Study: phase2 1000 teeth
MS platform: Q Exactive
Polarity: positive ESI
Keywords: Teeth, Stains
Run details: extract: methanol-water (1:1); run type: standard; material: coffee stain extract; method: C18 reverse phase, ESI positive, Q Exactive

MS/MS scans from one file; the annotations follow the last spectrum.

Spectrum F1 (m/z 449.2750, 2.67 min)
(81.0335,3)|(84.0444,4)|(86.0963,68) C5H12N+|(95.0490,21) C6H7O+|(98.0962,3)|(101.0708,3)|(102.0548,4) C4H8NO2+|(120.0805,31) C8H10N+|(157.1333,100) C8H17N2O+|(162.0910,6) C10H12NO+|(166.0859,22) C9H12NO2+|(175.0386,4)|(185.1281,87) C9H17N2O2+|(185.1631,6)|(190.0857,4) C11H12NO2+|(213.1590,2)|(239.1749,8) C13H23N2O2+|(257.0797,7)|(265.1539,35) C14H21N2O3+|(284.1960,13) C14H26N3O3+
Spectrum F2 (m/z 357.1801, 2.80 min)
(96.0442,100) C5H6NO+|(97.0646,5) C6H9O+|(120.0806,62) C8H10N+|(131.0489,2)|(146.0598,31) C9H8NO+|(166.0860,28) C9H12NO2+|(174.0910,3)|(192.0651,5) C10H10NO3+|(216.1381,4)|(311.1747,2)|(357.1806,91) precursor
Spectrum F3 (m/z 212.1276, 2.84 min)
(96.0806,3)|(98.0598,3)|(110.0598,58) C6H8NO+|(124.0754,9) C7H10NO+ (loss of C4H8O2)|(138.1274,3)|(166.1223,100) C10H16NO+ (loss of CH2O2)|(212.1277,5) precursor
Spectrum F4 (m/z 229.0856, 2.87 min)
(81.0334,1) C5H5O+|(86.0965,1)|(107.0489,2) C7H7O+|(122.0838,1)|(123.0911,1)|(155.0845,1) C12H11+ (loss of C2H2O3)|(165.0694,1) C13H9+ (loss of CH2O2 + H2O)|(183.0801,15) C13H11O+ (loss of CH2O2)|(184.0747,1)|(187.0736,1)|(201.0671,1)|(201.0899,1) C13H13O2+ (loss of CO)|(201.1032,1)|(211.0749,14) C14H11O2+ (loss of H2O)|(214.0620,8) C13H10O3+•|(229.0851,100) precursor
Spectrum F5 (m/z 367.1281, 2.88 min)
(117.0329,3) C8H5O+|(135.0434,9) C8H7O2+|(145.0278,11) C9H5O2+|(146.0594,4) C9H8NO+|(159.0912,4) C10H11N2+ tryptophan immonium|(163.0382,100) C9H7O3+ caffeoyl acylium|(188.0697,19) C11H10NO2+|(205.0962,5) C11H13N2O2+
Spectrum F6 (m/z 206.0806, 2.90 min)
(81.0335,22) C5H5O+|(94.0650,3) C6H8N+|(96.0441,4) C5H6NO+|(106.0647,3) C7H8N+|(108.0806,12) C7H10N+ (loss of C4H2O3)|(109.0282,4) C6H5O2+ (loss of C5H7NO)|(118.0650,3) C8H8N+ (loss of C3H4O3)|(122.0960,4) C8H12N+ (loss of C3O3)|(124.0390,6) C6H6NO2+ (loss of C5H6O)|(132.0802,3) C9H10N+ (loss of C2H2O3)|(134.0597,14) C8H8NO+ (loss of C3H4O2)|(138.0544,4) C7H8NO2+ (loss of C4H4O)|(138.0659,4)|(139.0500,3)|(146.0597,15) C9H8NO+ (loss of C2H4O2)|(147.0632,10)|(150.0910,4) C9H12NO+ (loss of C2O2)|(160.0752,11) C10H10NO+ (loss of CH2O2)|(160.1116,4)|(163.0626,3) C9H9NO2+•|(164.0700,5) C9H10NO2+ (loss of C2H2O)|(164.1067,12)|(178.0860,7) C10H12NO2+ (loss of CO)|(178.1223,3)|(188.0699,5) C11H10NO2+ (loss of H2O)|(188.1061,7)|(189.0736,13)|(206.0807,100) precursor
Spectrum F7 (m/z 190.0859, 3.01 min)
(81.0335,100) C5H5O+|(86.0600,4) C4H8NO+|(98.0599,3)|(105.0697,65) C8H9+ (loss of C3H3NO2)|(148.0754,16) C9H10NO+ (loss of C2H2O)|(162.0909,7) C10H12NO+ (loss of CO)|(190.0860,83) precursor
Spectrum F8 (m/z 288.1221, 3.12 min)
(81.0335,3) C5H5O+|(86.0963,2) C5H12N+|(94.0650,2) C6H8N+|(95.0490,2) C6H7O+|(137.0596,2) C8H9O2+|(161.0590,1) C10H9O2+|(178.0860,5) C10H12NO2+|(179.1179,2)|(200.1059,1) C13H14NO+ (loss of C3H4O3)|(206.0806,1) C11H12NO3+ (loss of C5H6O)|(210.0913,1) C14H12NO+ (loss of C2H6O3)|(214.1224,1) C14H16NO+ (loss of C2H2O3)|(216.1015,1) C13H14NO2+ (loss of C3H4O2)|(228.1013,2) C14H14NO2+ (loss of C2H4O2)|(230.1165,1) C14H16NO2+ (loss of C2H2O2)|(238.0860,6) C15H12NO2+ (loss of CH6O2)|(242.0805,1) C14H12NO3+ (loss of C2H6O)|(242.1169,4) C15H16NO2+ (loss of CH2O2)|(243.0998,1)|(246.1122,2) C14H16NO3+ (loss of C2H2O)|(246.1606,1)|(255.0890,1)|(256.0965,1) C15H14NO3+ (loss of CH4O)|(260.1277,2) C15H18NO3+ (loss of CO)|(270.0797,1)|(270.1113,11) C16H16NO3+ (loss of H2O)|(273.0989,13) C15H15NO4+•|(288.1224,100) precursor
Spectrum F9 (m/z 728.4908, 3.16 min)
(86.0964,100) C5H12N+|(155.1175,7) C8H15N2O+|(157.1334,29) C8H17N2O+|(171.1126,16) C8H15N2O2+|(173.1282,44) C8H17N2O2+|(183.1125,20) C9H15N2O2+|(185.1284,29) C9H17N2O2+|(185.1645,62) C10H21N2O+|(201.1230,63) C9H17N2O3+|(213.1594,47) C11H21N2O2+|(239.1750,11) C13H23N2O2+|(245.1854,11) C12H25N2O3+|(254.1497,11) C12H20N3O3+|(272.1599,41) C12H22N3O4+|(282.1802,14) C14H24N3O3+|(284.1960,14) C14H26N3O3+|(296.1960,39) C15H26N3O3+|(314.2065,21) C15H28N3O4+|(367.2336,17) C18H31N4O4+|(367.2723,7)|(385.2419,17) C17H37O9+|(395.2651,12) C20H35N4O4+|(466.3016,14)|(480.3170,11)|(484.3122,14) C23H42N5O6+|(579.3849,14) C29H51N6O6+|(597.3965,13)|(728.4915,28) precursor
Spectrum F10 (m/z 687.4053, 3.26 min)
(84.0809,1) C5H10N+|(86.0964,11) C5H12N+|(110.0708,1)|(120.0805,4) C8H10N+|(136.0754,2) C8H10NO+|(138.0522,1) C5H9NNaO2+|(147.0438,3) C9H7O2+|(163.0391,2) C9H7O3+|(219.1111,1)|(246.1212,3) C11H17N3NaO2+|(253.1524,1)|(265.1163,2)|(332.1946,4) C16H27N3NaO3+|(359.2041,3)|(360.1905,2) C19H26N3O4+|(377.2171,1)|(378.1996,10) C17H29N3NaO5+|(445.2787,12)|(472.2883,3)|(473.2728,1)|(490.2988,2) C23H41N5NaO5+|(491.2831,15)|(544.3459,23) C27H47N5NaO5+|(572.3440,2) C30H46N5O6+|(590.3517,19)|(643.4172,1)|(659.4065,1) C32H56N6NaO7+ (loss of CO)|(687.4056,100) precursor
Spectrum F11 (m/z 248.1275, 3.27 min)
(81.0336,11) C5H5O+|(85.0647,8) C5H9O+|(86.0681,5)|(95.0126,7) C5H3O2+|(95.0490,34) C6H7O+|(108.0442,16) C6H6NO+|(109.0282,12) C6H5O2+|(124.0755,77) C7H10NO+|(137.0594,5) C8H9O2+|(138.0544,13) C7H8NO2+|(138.0911,16) C8H12NO+|(148.0753,6) C9H10NO+|(152.0813,9)|(160.0750,8) C10H10NO+ (loss of C4H8O2)|(160.1119,5) C11H14N+ (loss of C3H4O3)|(166.0493,13) C8H8NO3+ (loss of C6H10)|(188.1066,14) C12H14NO+ (loss of C2H4O2)|(189.0907,13) C12H13O2+ (loss of C2H5NO)|(190.0853,5) C11H12NO2+ (loss of C3H6O)|(202.0857,46) C12H12NO2+ (loss of C2H6O)|(202.1221,33) C13H16NO+ (loss of CH2O2)|(206.1170,12) C12H16NO2+ (loss of C2H2O)|(220.0430,5)|(220.1306,6)|(230.0816,9)|(230.1170,30) C14H16NO2+ (loss of H2O)|(231.0999,5)|(248.1278,100) precursor
Spectrum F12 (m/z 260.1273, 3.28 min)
(81.0335,6) C5H5O+|(91.0541,9) C7H7+|(94.0651,3)|(95.0491,3)|(105.0697,2)|(108.0442,2)|(118.0647,2)|(136.0755,9) C8H10NO+|(137.0598,4)|(151.0750,3)|(172.0755,2)|(174.0912,2)|(186.0910,4)|(186.1274,27) C13H16N+ (loss of C2H2O3)|(190.0860,2)|(200.1065,3)|(202.0862,2)|(214.0868,7) C13H12NO2+ (loss of C2H6O)|(214.1223,100) C14H16NO+ (loss of CH2O2)|(218.0806,3)|(218.1170,5) C13H16NO2+ (loss of C2H2O)|(230.0808,3)|(232.0973,3)|(232.1309,2)|(242.0806,8)|(242.1171,12) C15H16NO2+ (loss of H2O)|(242.1552,3)|(260.1277,66) precursor
Spectrum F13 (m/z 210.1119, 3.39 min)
(80.0495,52) C5H6N+|(94.0649,10) C6H8N+|(96.0442,10) C5H6NO+|(106.0649,2)|(108.0442,35) C6H6NO+|(122.0598,4) C7H8NO+ (loss of C4H8O2)|(126.0546,10) C6H8NO2+ (loss of C5H8O)|(136.1118,100) C9H14N+ (loss of C2H2O3)|(146.0961,32) C10H12N+ (loss of CH2O2 + H2O)|(164.1067,84) C10H14NO+ (loss of CH2O2)|(182.1172,62) C10H16NO2+ (loss of CO)
Spectrum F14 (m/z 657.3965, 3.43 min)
(86.0964,26) C5H12N+|(120.0806,9) C8H10N+|(131.1178,4) C6H15N2O+|(136.0755,3)|(158.1175,14) C8H16NO2+|(183.1490,95) C10H19N2O+|(186.1120,6) C9H16NO3+|(211.1439,40) C11H19N2O2+|(217.1334,42) C13H17N2O+|(228.1705,100) C11H22N3O2+|(229.1541,4)|(245.1283,29) C14H17N2O2+|(283.1646,52) C14H23N2O4+|(342.1805,7) C19H24N3O3+|(375.2381,3)|(402.2368,4)|(427.2690,4)|(430.2322,11) C23H32N3O5+|(455.2659,8)|(472.2920,14) C25H38N5O4+|(527.2850,7) C28H39N4O6+
Spectrum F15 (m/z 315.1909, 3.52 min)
(85.0648,12) C5H9O+|(86.0964,100) C5H12N+|(90.0549,41) C3H8NO2+|(132.1017,8) C6H14NO2+|(137.0596,4) C8H9O2+|(198.1486,23) C11H20NO2+|(205.0855,2)|(297.1852,2)
Spectrum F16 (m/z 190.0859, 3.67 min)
(81.0336,100) C5H5O+|(94.0650,5) C6H8N+ (loss of C5H4O2)|(108.0443,2)|(109.0283,4)|(122.0599,37) C7H8NO+ (loss of C4H4O)|(147.0677,4)|(148.0754,11) C9H10NO+ (loss of C2H2O)|(148.1118,3)|(162.0911,2)|(190.0857,38) precursor
Spectrum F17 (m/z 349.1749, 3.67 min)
(85.0647,2)|(90.0549,16) C3H8NO2+|(120.0806,100) C8H10N+|(166.0862,10) C9H12NO2+|(204.1385,2)|(232.1329,10) C14H18NO2+
Spectrum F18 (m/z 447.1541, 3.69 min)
(81.0335,48) C5H5O+|(86.0964,6) C5H12N+|(89.0384,2)|(116.0704,17) C5H10NO2+|(117.0332,3)|(117.0738,5)|(120.0807,10) C8H10N+|(121.0838,2)|(130.0650,13) C9H8N+|(135.0438,9) C8H7O2+|(145.0282,9) C9H5O2+|(147.0438,4)|(151.0756,2)|(163.0388,100) C9H7O3+|(175.0388,5) C10H7O3+|(188.0701,3)|(193.0492,6) C10H9O4+|(196.0757,2)|(200.0706,3)|(201.0544,2)|(208.0754,3)|(222.0916,2)|(239.1184,2)|(243.0647,9) C14H11O4+|(268.0963,41) C16H14NO3+|(285.1230,10) C16H17N2O3+
Spectrum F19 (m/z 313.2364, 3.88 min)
(79.0543,24) C6H7+|(81.0335,23) C5H5O+|(81.0699,48) C6H9+|(83.0856,20) C6H11+|(91.0540,19) C7H7+|(93.0698,44) C7H9+|(95.0490,22) C6H7O+|(95.0854,38) C7H11+|(97.1011,17) C7H13+|(99.0803,41) C6H11O+|(105.0695,17) C8H9+|(107.0853,34) C8H11+|(109.1010,69) C8H13+|(119.0853,24) C9H11+|(121.1010,23) C9H13+|(125.0960,17) C8H13O+|(133.1008,19) C10H13+|(135.1165,26) C10H15+|(141.1272,82) C9H17O+|(151.1116,25) C10H15O+|(161.1325,16) C12H17+|(165.1021,26)|(169.1221,25) C10H17O2+|(173.1171,36) C9H17O3+|(259.2056,16) C18H27O+ (loss of 3 H2O)|(267.1486,19)|(277.2156,79) C18H29O2+ (loss of 2 H2O)|(295.2259,100) C18H31O3+ (loss of H2O)
Spectrum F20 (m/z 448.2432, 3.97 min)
(85.0647,3)|(86.0964,7) C5H12N+|(103.0539,2)|(116.0704,15) C5H10NO2+|(118.0860,4)|(120.0805,100) C8H10N+|(134.0959,2)|(148.1118,15) C10H14N+|(166.0860,51) C9H12NO2+|(176.1067,14) C11H14NO+|(184.1328,11) C10H18NO2+|(191.1173,3)|(232.1331,3)|(237.1229,10) C12H17N2O3+|(283.1645,3)
Spectrum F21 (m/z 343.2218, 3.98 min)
(85.0647,4) C5H9O+|(86.0963,100) C5H12N+|(118.0860,20) C5H12NO2+|(132.1016,29) C6H14NO2+|(184.1329,11) C10H18NO2+|(184.1690,5) C11H22NO+|(198.1484,6) C11H20NO2+|(212.1642,3)
Spectrum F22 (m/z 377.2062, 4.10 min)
(85.0647,4)|(120.0805,100) C8H10N+|(131.0489,2)|(149.0594,2)|(166.0860,44) C9H12NO2+|(184.1328,12) C10H18NO2+

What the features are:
F1 (449.2750): C23H37N4O5+; most likely C23H36N4O5 as [M+H]+. No structure assigned. Class: Polypeptides. Estimated probability 0.97.
F2 (357.1801): C20H25N2O4+; most likely C20H24N2O4 as [M+H]+. No structure assigned. Class: Carboxylic acids and derivatives.
F3 (212.1276): C11H18NO3+; most likely C11H17NO3 as [M+H]+. No structure assigned. Class: Carboxylic acids and derivatives.
Structure candidates for C11H17NO3 [M+H]+, most likely first: 4-methyl-2-(pent-4-ynoylamino)pentanoic acid, C#CCCC(=O)NC(CC(C)C)C(=O)O 0.41 | not listed 0.59
F4 (229.0856): C14H13O3+; most likely C14H12O3 as [M+H]+. No structure assigned. Estimated probability 0.83.
F5 (367.1281): C20H18N2O5, seen as [M+H]+. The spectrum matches N-Caffeoyltryptophan, O=C(C=Cc1ccc(O)c(O)c1)NC(Cc1c[nH]c2ccccc12)C(=O)O (MSI level 2).
F6 (206.0806): C11H12NO3+; most likely C11H11NO3 as [M+H]+. No structure assigned.
F7 (190.0859): The ion is C11H12NO2+. Estimated probability 0.99.
F8 (288.1221): The ion is C16H18NO4+.
F9 (728.4908): C35H66N7O9+; most likely C35H65N7O9 as [M+H]+. No structure assigned.
F10 (687.4053): C33H56N6NaO8+; most likely C33H56N6O8 as [M+Na]+. No structure assigned. Estimated probability 0.99.
F11 (248.1275): The ion is C14H18NO3+.
F12 (260.1273): C15H18NO3+; most likely C15H17NO3 as [M+H]+. No structure assigned.
F13 (210.1119): The ion is C11H16NO3+. May be an in-source fragment.
F14 (657.3965): C34H53N6O7+; most likely C34H52N6O7 as [M+H]+. No structure assigned.
F15 (315.1909): C15H27N2O5+; most likely C15H26N2O5 as [M+H]+. No structure assigned. Class: Carboxylic acids and derivatives. Estimated probability 0.97.
F16 (190.0859): The ion is C11H12NO2+. Estimated probability 0.99.
F17 (349.1749): C18H25N2O5+; most likely C18H24N2O5 as [M+H]+. No structure assigned. Class: Carboxylic acids and derivatives. Estimated probability 0.85.
F18 (447.1541): C25H23N2O6+; most likely C25H22N2O6 as [M+H]+. No structure assigned. Class: Carboxylic acids and derivatives. Estimated probability 0.95.
Structure candidates for C25H22N2O6 [M+H]+, most likely first: O=C(O)C(Cc1c[nH]c2ccccc12)N(Cc1ccco1)C(=O)C=Cc1ccc(O)c(O)c1 (in silico) 0.22 | not listed 0.78
F19 (313.2364): The ion is C18H33O4+.
F20 (448.2432): C23H34N3O6+; most likely C23H33N3O6 as [M+H]+. No structure assigned. Class: Carboxylic acids and derivatives. Estimated probability 0.94.
F21 (343.2218): C17H31N2O5+; most likely C17H30N2O5 as [M+H]+. No structure assigned.
Structure candidates for C17H30N2O5 [M+H]+, most likely first: CC(C)CC(=O)C(=O)NC(CC(C)C)C(=O)NC(C(=O)O)C(C)C (in silico) 0.07 | CCC(C)C(=O)C(=O)NC(CC(C)C)C(=O)NC(C(=O)O)C(C)C (in silico) 0.03 | not listed 0.90
F22 (377.2062): C20H29N2O5+; most likely C20H28N2O5 as [M+H]+. No structure assigned.
